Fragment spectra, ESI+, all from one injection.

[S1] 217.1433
strong (>30%): 55.0547 [C4H7+] 79.0544 [C6H7+] 83.0856 [C6H11+] 97.1012 [C7H13+] 107.0855 [C8H11+] 125.0961 [C8H13O+ loss of C3H8O3] 199.1117 217.1438 [precursor]
medium (5-30%): 57.0340 [C3H5O+] 67.0545 [C5H7+] 69.0337 [C4H5O+] 69.0702 [C5H9+] 81.0700 [C6H9+] 83.0493 [C5H7O+] 119.0855 [C9H11+ loss of C2H10O4] 131.0855 [C10H11+ loss of CH10O4] 143.0853 143.1068 [C8H15O2+ loss of C3H6O2] 156.0935 157.0650 157.1010 159.0807 171.1170 175.1109 181.1016 184.0884 189.0907 189.1284
Ion formula C11H21O4+; adduct and structure open. It comes off at 2.6 min.

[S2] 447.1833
strong (>30%): 285.1304 [C12H22NaO6+] 447.1835 [precursor]
medium (5-30%): 89.0598 [C4H9O2+] 102.0913 103.0387 [C4H7O3+] 203.0526 [C6H12NaO6+] 223.1310 [C11H20NaO3+] 267.1711
weak (<5%): 70.0654 73.0285 85.0284 87.0441 [C4H7O2+] 95.0854 123.1165 133.0859 146.9003 149.9901 151.0393 181.0495 185.0428 193.0625 232.1776 251.7783 267.1201 [C12H20NaO5+] 286.1335 366.6584 373.1463 385.1818
C18H32NaO11+; most likely C18H32O11 as [M+Na]+. No structure assigned. It comes off at 2.6 min.

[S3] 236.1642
strong (>30%): 150.1278 [C10H16N+ loss of C4H6O2] 236.1644 [precursor]
medium (5-30%): 87.0441 [C4H7O2+]
weak (<5%): 69.0339 71.0495 81.0701 93.0698 95.0493 99.0440 [C5H7O2+] 105.0700 107.0731 109.0649 119.0854 131.0856 133.1015 135.0805 137.0597 149.0961 151.0390 151.1320 159.0807 161.0960 163.0752 175.1119 177.0912 195.1017 219.1016 219.1373
Ion formula C14H22NO2+; adduct and structure open. It comes off at 2.6 min.

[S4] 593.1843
strong (>30%): 593.1842 [precursor]
medium (5-30%): 205.0473 [C9H10NaO4+] 219.0628 [C10H12NaO4+] 233.0424 [C10H10NaO5+] 250.0812 [C11H15NaO5+•] 251.0888 [C11H16NaO5+] 365.0865 [C17H17O9+]
weak (<5%): 57.0338 [C3H5O+] 72.0807 81.0338 [C5H5O+] 95.0488 [C6H7O+] 148.1096 181.0482 [C7H10NaO4+] 184.0723 185.1849 206.0564 220.0340 [C9H9NaO5+•] 231.1905 235.0567 287.9655 431.1316 [C20H24NaO9+]
C26H34NaO14+; most likely C26H34O14 as [M+Na]+. No structure assigned. It comes off at 2.7 min.
Ranked candidates for C26H34O14 [M+Na]+: COc1cc(C(=O)OCC2OC(Oc3c(OC)cc(CC(O)CO)cc3OC)C(O)C(O)C2O)cc(OC)c1O (in silico) 11% | other 89%

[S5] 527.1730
strong (>30%): 317.0842 [C11H18NaO9+] 527.1738 [precursor]
medium (5-30%): 233.0785 [C11H14NaO4+]
weak (<5%): 104.1070 123.0443 127.0368 [C4H8NaO3+] 141.0512 155.0307 [C5H8NaO4+] 169.0481 [C6H10NaO4+] 171.0262 [C5H8NaO5+] 173.0420 [C5H10NaO5+] 177.0527 184.0730 185.0424 [C6H10NaO5+] 229.0683 [C8H14NaO6+] 232.0714 299.0736 [C11H16NaO8+] 318.0882 395.1323 [C17H24NaO9+]
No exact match. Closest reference: 3-[4-(beta-D-Glucopyranosyloxy)-3,5-dimethoxyphenyl]-2-propen-1-yl beta-D-glucopyranoside, COc1cc(C=CCOC2OC(CO)C(O)C(O)C2O)cc(OC)c1OC1OC(CO)C(O)C(O)C1O ([M+Na]+ 557.1841), shifted by -30.0106 (-CH2O). That gives C22H32O13 ([M+Na]+). The formula is firmer than the structure. It comes off at 2.7 min.

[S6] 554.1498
strong (>30%): 106.0289 [C6H4NO+] 124.0392 [C6H6NO2+] 181.0497 [C9H9O4+] 268.0816 [C12H14NO6+]
medium (5-30%): 69.0337 [C4H5O+] 70.0653 [C4H8N+] 85.0287 [C4H5O2+] 87.0442 [C4H7O2+] 97.0288 [C5H5O2+] 104.1073 [C5H14NO+] 115.0396 [C5H7O3+] 167.0707 [C9H11O3+] 184.0735 [C9H12O4+•] 250.0711 [C12H12NO5+] 398.8800 404.1010 483.8825
Tentative composition C24H28NO14+. It comes off at 2.7 min.

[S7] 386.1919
strong (>30%): 167.0704 [C9H11O3+] 254.1499 [C12H20N3O3+]
medium (5-30%): 107.0491 [C7H7O+] 112.0507 [C4H6N3O+] 168.0739 181.0861 [C10H13O3+] 199.0753 [C13H11O2+] 206.1291 [C11H16N3O+] 231.0539 231.1018 [C14H15O3+] 236.1393 [C12H18N3O2+] 255.1528 367.2104
weak (<5%): 70.0653 79.0542 123.0439 125.0591 143.0855 171.0806 179.0702 [C10H11O3+] 187.0755 203.1070 205.0861 213.0435 217.0862 232.1053 251.1244 368.2144
C17H28N3O7+; most likely C17H27N3O7 as [M+H]+. No structure assigned. It comes off at 2.7 min.

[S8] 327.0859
strong (>30%): 175.0391 [C10H7O3+] 327.0865 [precursor]
medium (5-30%): 123.0440 [C7H7O2+] 147.0441 [C9H7O2+] 163.0390 [C9H7O3+] 176.0428 177.0546 [C10H9O3+] 189.0549 [C11H9O3+] 205.0497 [C11H9O4+] 217.0497 [C12H9O4+] 237.1600 291.2060 309.0767 [C18H13O5+ loss of H2O] 309.2163
weak (<5%): 70.0656 89.0597 119.0496 137.0601 139.0389 159.0770 165.0552 [C9H9O3+] 167.0344 170.1176 181.0495 182.0531 191.1543 309.1344 309.1681
Ion formula C18H15O6+; adduct and structure open. Class: Flavonoids. It comes off at 2.7 min.

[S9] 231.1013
strong (>30%): 231.1016 [precursor]
medium (5-30%): 105.0700 [C8H9+] 107.0855 [C8H11+] 109.0649 [C7H9O+] 119.0856 [C9H11+] 128.0623 [C10H8+•] 131.0855 [C10H11+] 141.0697 [C11H9+ loss of C3H6O3] 142.0778 [C11H10+•] 143.0857 [C11H11+ loss of C3H4O3] 145.1015 [C11H13+ loss of C3H2O3] 149.0959 [C10H13O+ loss of C4H2O2] 153.0695 [C12H9+ loss of C2H6O3] 157.1006 [C12H13+ loss of C2H2O3] 161.0965 [C11H13O+ loss of C3H2O2] 170.0728 [C12H10O+•] 171.0805 [C12H11O+ loss of C2H4O2] 171.1167 173.0963 [C12H13O+ loss of C2H2O2] 185.1327 189.1272 198.0676 [C13H10O2+•] 199.0754 [C13H11O2+ loss of CH4O] 203.1072 [C13H15O2+ loss of CO] 213.1273 216.0783 [C13H12O3+•]
weak (<5%): 175.0755 [C11H11O2+ loss of C3H4O] 195.1173
Ion formula C14H15O3+; adduct and structure open. It comes off at 2.8 min.

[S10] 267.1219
strong (>30%): 209.1150 249.1120 [C14H17O4+ loss of H2O] 267.1211 [precursor]
medium (5-30%): 131.0855 [C10H11+] 159.0805 [C11H11O+] 161.0963 [C11H13O+] 187.0754 [C12H11O2+ loss of C2H8O3] 189.0910 [C12H13O2+ loss of C2H6O3] 204.0783 231.1016 [C14H15O3+ loss of 2 H2O] 250.1156
weak (<5%): 70.0654 99.0439 109.0647 123.0804 129.0699 [C10H9+] 143.0858 145.0648 149.0959 157.0648 [C11H9O+] 171.0804 173.0597 205.1201 216.0782 219.1019 220.1198 221.1181 [C13H17O3+ loss of CH2O2] 249.1455
C14H19O5+; most likely C14H18O5 as [M+H]+. No structure assigned. It comes off at 2.8 min.

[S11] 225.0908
strong (>30%): 225.0912 [precursor]
medium (5-30%): 91.0542 [C7H7+] 107.0491 [C7H7O+] 109.0284 [C6H5O2+] 116.0621 [C9H8+•] 117.0700 [C9H9+] 131.0492 [C9H7O+ loss of C6H6O] 179.0853 [C14H11+ loss of CH2O2]
weak (<5%): 81.0337 [C5H5O+] 95.0492 [C6H7O+] 99.0441 [C5H7O2+] 103.0542 [C8H7+] 115.0543 [C9H7+] 118.0413 119.0493 [C8H7O+] 123.0806 125.0962 139.1230 141.0699 [C11H9+ loss of C4H4O2] 149.0960 154.0776 [C12H10+•] 169.1013 [C13H13+ loss of C2O2] 178.0775 181.0644 [C13H9O+ loss of C2H4O] 182.0726 [C13H10O+•] 197.0962 [C14H13O+ loss of CO] 207.0805 [C15H11O+ loss of H2O] 207.1378
Ion formula C15H13O2+; adduct and structure open. It comes off at 2.8 min.

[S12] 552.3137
strong (>30%): 86.0965 [C5H12N+] 110.0713 [C5H8N3+] 156.0769 [C6H10N3O2+]
medium (5-30%): 143.1177 [C7H15N2O+] 251.1501 [C12H19N4O2+] 256.1647 269.1608 [C12H21N4O3+] 284.1607 [C13H22N3O4+] 552.3156 [precursor]
weak (<5%): 69.0700 70.0656 75.0554 79.0545 81.0338 87.0998 114.0552 [C5H8NO2+] 131.0854 151.0388 157.0806 166.0614 171.0766 [C7H11N2O3+] 181.0494 184.0743 223.1553 299.9629 370.2988 397.2466 439.2666
Ion formula C25H42N7O7+; adduct and structure open. Class: Polypeptides. It comes off at 2.9 min.

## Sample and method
Instrument: Q Exactive
Run type: blank
Method: C18 RP-UHPLC Q Exactive positive
Study: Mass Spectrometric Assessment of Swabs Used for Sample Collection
Tags: Swab, metabolomics, GNPS, feces
Repository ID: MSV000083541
